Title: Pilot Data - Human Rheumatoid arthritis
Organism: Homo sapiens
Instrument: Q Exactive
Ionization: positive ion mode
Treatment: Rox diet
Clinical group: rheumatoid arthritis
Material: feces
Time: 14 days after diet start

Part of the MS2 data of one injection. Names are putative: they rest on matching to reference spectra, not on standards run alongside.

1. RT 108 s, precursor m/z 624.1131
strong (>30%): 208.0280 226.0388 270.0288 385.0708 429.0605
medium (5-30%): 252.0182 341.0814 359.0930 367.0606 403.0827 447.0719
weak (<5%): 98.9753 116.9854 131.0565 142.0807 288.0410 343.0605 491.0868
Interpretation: No annotation.

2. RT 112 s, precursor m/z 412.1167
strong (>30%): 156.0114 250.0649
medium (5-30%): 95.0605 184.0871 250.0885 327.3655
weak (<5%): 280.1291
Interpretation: Ion C17H22N3O7S+, likely [M+H]+ of C17H21N3O7S; structure open. Estimated probability 0.97.
Chance of each structure for C17H21N3O7S [M+H]+: O=S(=O)(Nc1ccccn1)c1ccc(NC2OC(CO)C(O)C(O)C2O)cc1: 0.25 | Nc1ccc(S(=O)(=O)N(c2ccccn2)C2OC(CO)C(O)C(O)C2O)cc1 (in silico): 0.05 | something else: 0.70
Assigned peaks: 95.0605: C5H7N2+ | 156.0114: C6H6NO2S+ | 184.0871: C11H10N3+ | 250.0649: C11H12N3O2S+ | 280.1291: C13H18N3O4+

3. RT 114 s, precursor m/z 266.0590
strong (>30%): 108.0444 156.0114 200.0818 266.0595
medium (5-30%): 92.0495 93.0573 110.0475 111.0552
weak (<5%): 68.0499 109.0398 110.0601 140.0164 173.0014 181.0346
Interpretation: Ion C11H12N3O3S+, likely [M+H]+ of C11H11N3O3S; structure open. Likely class: Benzene and substituted derivatives. Estimated probability 0.99.
Chance of each structure for C11H11N3O3S [M+H]+: 5-Hydroxysulfapyridine, Nc1ccc(S(=O)(=O)Nc2ccc(O)cn2)cc1: 0.36 | Nc1ccc(S(=O)(=O)Nc2ncccc2O)cc1 (in silico): 0.05 | something else: 0.59
Assigned peaks: 92.0495: C6H6N+ | 108.0444: C6H6NO+ | 110.0475: C5H6N2O+• | 111.0552: C5H7N2O+ | 156.0114: C6H6NO2S+ | 173.0014: C5H5N2O3S+ loss of C6H7N | 200.0818: C11H10N3O+ loss of H2O2S | 266.0595: precursor

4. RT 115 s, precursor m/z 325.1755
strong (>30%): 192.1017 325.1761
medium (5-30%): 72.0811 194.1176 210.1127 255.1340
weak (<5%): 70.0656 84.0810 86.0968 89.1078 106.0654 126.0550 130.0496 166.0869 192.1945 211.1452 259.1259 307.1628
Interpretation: Best ion formula, uncertain: C16H25N2O5+. This ion alone may not settle the call. Estimated probability 0.67.
Assigned peaks: 70.0656: C4H8N+ | 72.0811: C4H10N+ | 84.0810: C5H10N+ | 86.0968: C5H12N+ | 89.1078: C4H13N2+ | 126.0550: C6H8NO2+ | 130.0496: C5H8NO3+ | 166.0869: C9H12NO2+ | 192.1017: C11H14NO2+ | 194.1176: C11H16NO2+ | 210.1127: C11H16NO3+ | 255.1340: C12H19N2O4+ loss of C4H6O | 325.1761: precursor

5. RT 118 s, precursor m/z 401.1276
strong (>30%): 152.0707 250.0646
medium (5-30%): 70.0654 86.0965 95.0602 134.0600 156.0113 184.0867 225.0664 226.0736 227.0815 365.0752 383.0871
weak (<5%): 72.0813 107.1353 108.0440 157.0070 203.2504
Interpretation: Ion C19H21N4O4S+, likely [M+H]+ of C19H20N4O4S; structure open. Estimated probability 0.95.
Chance of each structure for C19H20N4O4S [M+H]+: Cc1ncc(CO)c(CNc2ccc(S(=O)(=O)Nc3ccccn3)cc2)c1O (in silico): 0.22 | something else: 0.78
Assigned peaks: 70.0654: C4H8N+ | 72.0813: C4H10N+ | 86.0965: C5H12N+ | 95.0602: C5H7N2+ | 134.0600: C8H8NO+ | 152.0707: C8H10NO2+ | 156.0113: C6H6NO2S+ | 157.0070: C5H5N2O2S+ | 184.0867: C11H10N3+ | 225.0664: C13H9N2O2+ | 250.0646: C11H12N3O2S+

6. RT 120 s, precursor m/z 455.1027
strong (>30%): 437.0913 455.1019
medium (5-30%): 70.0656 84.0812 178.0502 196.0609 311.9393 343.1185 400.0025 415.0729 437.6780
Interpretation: The ion is best explained as C16H14F3N8O5+.
Assigned peaks: 70.0656: C4H8N+ | 84.0812: C5H10N+ | 343.1185: C15H14FN7O2+• | 415.0729: C13H10F3N8O5+ loss of C3H4 | 437.0913: C16H12F3N8O4+ loss of H2O | 455.1019: precursor

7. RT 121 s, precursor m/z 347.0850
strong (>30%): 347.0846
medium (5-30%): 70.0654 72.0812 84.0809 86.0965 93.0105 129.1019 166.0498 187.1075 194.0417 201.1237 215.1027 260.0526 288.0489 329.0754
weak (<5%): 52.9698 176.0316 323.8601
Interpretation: Ion C14H16N2NaO7+, likely [M+Na]+ of C14H16N2O7; structure open. Likely class: Carboxylic acids and derivatives. This ion alone may not settle the call. Estimated probability 0.92.
Assigned peaks: 70.0654: C4H8N+ | 72.0812: C4H10N+ | 84.0809: C5H10N+ | 86.0965: C5H12N+ | 129.1019: C6H13N2O+ | 166.0498: C8H8NO3+ | 176.0316: C7H7NNaO3+ | 194.0417: C7H9NNaO4+ | 260.0526: C11H11NNaO5+ loss of C3H5NO2 | 288.0489: C12H11NNaO6+ loss of C2H5NO | 329.0754: C14H14N2NaO6+ loss of H2O | 347.0846: precursor

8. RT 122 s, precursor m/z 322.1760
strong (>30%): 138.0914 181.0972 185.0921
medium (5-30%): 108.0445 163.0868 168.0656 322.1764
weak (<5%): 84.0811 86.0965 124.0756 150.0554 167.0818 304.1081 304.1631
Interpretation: Best ion formula, uncertain: C16H24N3O4+. This ion alone may not settle the call. Estimated probability 0.57.
Assigned peaks: 108.0445: C6H6NO+ | 124.0756: C7H10NO+ | 138.0914: C8H12NO+ | 163.0868: C9H11N2O+ | 168.0656: C8H10NO3+ | 181.0972: C9H13N2O2+ | 185.0921: C8H13N2O3+ | 322.1764: precursor

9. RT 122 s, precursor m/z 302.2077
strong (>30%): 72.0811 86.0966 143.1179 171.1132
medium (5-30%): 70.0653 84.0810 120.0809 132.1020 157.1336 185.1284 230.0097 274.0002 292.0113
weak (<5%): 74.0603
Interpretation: Ion C14H28N3O4+, likely [M+H]+ of C14H27N3O4; structure open. Estimated probability 0.98.
Chance of each structure for C14H27N3O4 [M+H]+: Ala-Val-Ile, CCC(C)C(NC(=O)C(NC(=O)C(C)N)C(C)C)C(=O)O: 0.17 | Ala-Val-Leu, CC(C)CC(NC(=O)C(NC(=O)C(C)N)C(C)C)C(=O)O: 0.12 | something else: 0.71
Assigned peaks: 70.0653: C4H8N+ | 72.0811: C4H10N+ | 74.0603: C3H8NO+ | 84.0810: C5H10N+ | 86.0966: C5H12N+ | 120.0809: C8H10N+ | 132.1020: C6H14NO2+ | 143.1179: C7H15N2O+ | 157.1336: C8H17N2O+ | 171.1132: C8H15N2O2+ | 185.1284: C9H17N2O2+

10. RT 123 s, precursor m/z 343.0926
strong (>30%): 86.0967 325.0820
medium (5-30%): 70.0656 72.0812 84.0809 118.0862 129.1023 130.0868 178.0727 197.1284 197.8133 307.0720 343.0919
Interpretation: Formula C17H14N2O6 ([M+H]+), rings plus double bonds: 12. No structure assigned.
Assigned peaks: 70.0656: C4H8N+ | 307.0720: C17H11N2O4+ loss of 2 H2O | 325.0820: C17H13N2O5+ loss of H2O | 343.0919: precursor

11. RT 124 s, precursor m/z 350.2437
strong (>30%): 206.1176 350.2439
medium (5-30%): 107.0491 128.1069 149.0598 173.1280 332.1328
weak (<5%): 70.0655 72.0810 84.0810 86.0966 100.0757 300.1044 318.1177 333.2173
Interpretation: Ion C19H32N3O3+, likely [M+H]+ of C19H31N3O3; structure open. Estimated probability 0.73.
Chance of each structure for C19H31N3O3 [M+H]+: CCC(=O)NCCCCNCCCNC(=O)CCc1ccc(O)cc1 (in silico): 0.17 | something else: 0.83
Assigned peaks: 107.0491: C7H7O+ | 128.1069: C7H14NO+ | 149.0598: C9H9O2+ | 173.1280: C8H17N2O2+ | 206.1176: C12H16NO2+ | 350.2439: precursor

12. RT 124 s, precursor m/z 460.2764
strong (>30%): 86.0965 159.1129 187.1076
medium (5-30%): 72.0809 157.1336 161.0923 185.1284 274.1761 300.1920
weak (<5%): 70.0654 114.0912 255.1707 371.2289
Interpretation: Ion C20H38N5O7+, likely [M+H]+ of C20H37N5O7; structure open. Likely class: Carboxylic acids and derivatives. Estimated probability 0.96.
Chance of each structure for C20H37N5O7 [M+H]+: CCC(C)C(NC(=O)C(NC(=O)C(N)CO)C(C)C)C(=O)NC(C)C(=O)NC(C)C(=O)O (in silico): 0.11 | something else: 0.89
Assigned peaks: 72.0809: C4H10N+ | 86.0965: C5H12N+ | 157.1336: C8H17N2O+ | 159.1129: C7H15N2O2+ | 161.0923: C6H13N2O3+ | 185.1284: C9H17N2O2+ | 187.1076: C8H15N2O3+ | 255.1707: C13H23N2O3+ | 274.1761: C12H24N3O4+ | 300.1920: C14H26N3O4+

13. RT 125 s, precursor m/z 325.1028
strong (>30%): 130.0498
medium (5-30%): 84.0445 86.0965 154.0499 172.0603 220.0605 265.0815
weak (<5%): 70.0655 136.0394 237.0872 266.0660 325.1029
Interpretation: Ion C14H17N2O7+, likely [M+H]+ of C14H16N2O7; structure open. Likely class: Carboxylic acids and derivatives. Estimated probability 1.00.
Chance of each structure for C14H16N2O7 [M+H]+: CC(=O)NC(CCC(=O)Nc1ccc(O)c(C(=O)O)c1)C(=O)O (in silico): 0.15 | CC(=O)NC(CCC(=O)Nc1cc(O)cc(C(=O)O)c1)C(=O)O (in silico): 0.03 | something else: 0.82
Assigned peaks: 84.0445: C4H6NO+ | 86.0965: C5H12N+ | 130.0498: C5H8NO3+ | 154.0499: C7H8NO3+ | 172.0603: C7H10NO4+ | 220.0605: C11H10NO4+ | 265.0815: C12H13N2O5+ loss of C2H4O2 | 325.1029: precursor

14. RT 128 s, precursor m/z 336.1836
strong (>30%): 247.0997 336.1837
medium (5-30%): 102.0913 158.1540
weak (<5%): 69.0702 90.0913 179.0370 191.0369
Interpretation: Putatively Hydroxychloroquine (C18H26ClN3O, [M+H]+): C(CC(C)Nc1ccnc2cc(Cl)ccc12)CN(CC)CCO A positional isomer or stereoisomer could give the same spectrum. Belongs to Organoheterocyclic compounds > Quinolines and derivatives.
Assigned peaks: 69.0702: C5H9+ | 90.0913: C4H12NO+ (*N(CC)CCO) | 102.0913: C5H12NO+ (*CN(CC)CCO) | 158.1540: C9H20NO+ (*C(C)CCCN(CC)CCO) | 179.0370: C9H8ClN2+ (*Nc1ccnc2cc(Cl)ccc12) | 191.0369: C10H8ClN2+ | 247.0997: C14H16ClN2+ (*CCCC(C)Nc1ccnc2cc(Cl)ccc12) | 336.1837: precursor

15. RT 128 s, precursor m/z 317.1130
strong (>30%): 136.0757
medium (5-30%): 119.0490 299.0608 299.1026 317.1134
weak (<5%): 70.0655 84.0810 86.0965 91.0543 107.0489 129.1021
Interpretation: Composition C16H17N2O5+; not identified further. Likely class: Carboxylic acids and derivatives. Estimated probability 0.96.
Assigned peaks: 84.0810: C5H10N+ | 119.0490: C8H7O+ | 136.0757: C8H10NO+ | 299.1026: C16H15N2O4+ loss of H2O | 317.1134: precursor

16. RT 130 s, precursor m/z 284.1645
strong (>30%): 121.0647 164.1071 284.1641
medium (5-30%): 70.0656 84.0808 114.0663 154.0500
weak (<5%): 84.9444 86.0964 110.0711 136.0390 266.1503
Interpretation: Composition C18H22NO2+; not identified further. Estimated probability 0.99.
Assigned peaks: 70.0656: C4H8N+ | 84.0808: C5H10N+ | 86.0964: C5H12N+ | 121.0647: C8H9O+ | 136.0390: C7H6NO2+ | 164.1071: C10H14NO+ | 284.1641: precursor

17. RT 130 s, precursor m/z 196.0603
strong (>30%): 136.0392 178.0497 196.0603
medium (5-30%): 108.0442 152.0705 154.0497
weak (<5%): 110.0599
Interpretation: Composition C9H10NO4+; not identified further. Estimated probability 1.00.
Assigned peaks: 108.0442: C6H6NO+ loss of C3H4O3 | 136.0392: C7H6NO2+ loss of C2H4O2 | 152.0705: C8H10NO2+ loss of CO2 | 154.0497: C7H8NO3+ loss of C2H2O | 178.0497: C9H8NO3+ loss of H2O | 196.0603: precursor

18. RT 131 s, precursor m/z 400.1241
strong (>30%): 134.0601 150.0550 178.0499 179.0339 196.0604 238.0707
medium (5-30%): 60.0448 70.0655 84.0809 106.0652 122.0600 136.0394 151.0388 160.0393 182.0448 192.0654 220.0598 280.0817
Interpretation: Composition C17H22NO10+; not identified further. Estimated probability 1.00.
Chance of each structure: CC(=O)OCC(OC(C)=O)C(OC(C)=O)C1OC(C(=O)O)=CC2OC(C)=NC21 as [M+H]+: 0.26 | CC(=O)NC1C(O)C=C(C(=O)O)OC1C(OC(C)=O)C(COC(C)=O)OC(C)=O as [M+H-H2O]+: 0.13 | something else: 0.61
Assigned peaks: 60.0448: C2H6NO+ | 70.0655: C4H8N+ | 84.0809: C5H10N+ | 106.0652: C7H8N+ | 122.0600: C7H8NO+ | 134.0601: C8H8NO+ | 136.0394: C7H6NO2+ | 150.0550: C8H8NO2+ | 151.0388: C8H7O3+ | 160.0393: C9H6NO2+ | 178.0499: C9H8NO3+ | 179.0339: C9H7O4+ | 182.0448: C8H8NO4+ | 192.0654: C10H10NO3+ | 196.0604: C9H10NO4+ | 220.0598: C11H10NO4+ | 238.0707: C11H12NO5+ | 280.0817: C13H14NO6+

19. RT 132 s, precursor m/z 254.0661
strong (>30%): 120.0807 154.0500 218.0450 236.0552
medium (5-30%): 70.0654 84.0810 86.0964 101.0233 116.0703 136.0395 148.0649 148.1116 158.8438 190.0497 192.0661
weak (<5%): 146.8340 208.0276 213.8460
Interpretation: Ion C11H12NO6+, likely [M+H]+ of C11H11NO6; structure open. Likely class: Benzene and substituted derivatives. Estimated probability 0.95.
Chance of each structure for C11H11NO6 [M+H]+: 5-(3-carboxypropanoylamino)-2-hydroxybenzoic acid, O=C(O)CCC(=O)Nc1ccc(O)c(C(=O)O)c1: 0.49 | 4-(3-carboxypropanoylamino)-2-hydroxybenzoic acid, O=C(O)CCC(=O)Nc1ccc(C(=O)O)c(O)c1: 0.12 | something else: 0.39
Assigned peaks: 70.0654: C4H8N+ | 101.0233: C4H5O3+ | 120.0807: C8H10N+ | 136.0395: C7H6NO2+ | 154.0500: C7H8NO3+ | 190.0497: C10H8NO3+ loss of CH2O2 + H2O | 192.0661: C10H10NO3+ loss of CH2O3 | 218.0450: C11H8NO4+ loss of 2 H2O | 236.0552: C11H10NO5+ loss of H2O

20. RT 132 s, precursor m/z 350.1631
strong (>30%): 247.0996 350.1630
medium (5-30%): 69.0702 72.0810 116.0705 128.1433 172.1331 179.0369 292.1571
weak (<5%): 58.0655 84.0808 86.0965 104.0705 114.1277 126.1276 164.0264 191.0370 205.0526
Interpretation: Ion C18H25ClN3O2+, likely [M+H]+ of C18H24ClN3O2; structure open. Likely class: Quinolines and derivatives. Estimated probability 0.99.
Chance of each structure for C18H24ClN3O2 [M+H]+: CCN(CCCC(C)Nc1ccnc2cc(Cl)ccc12)CC(=O)O (in silico): 0.19 | something else: 0.81
Assigned peaks: 69.0702: C5H9+ | 72.0810: C4H10N+ | 116.0705: C5H10NO2+ | 128.1433: C8H18N+ | 172.1331: C9H18NO2+ | 179.0369: C9H8ClN2+ | 191.0370: C10H8ClN2+ | 247.0996: C14H16ClN2+ | 292.1571: C16H23ClN3+ loss of C2H2O2 | 350.1630: precursor
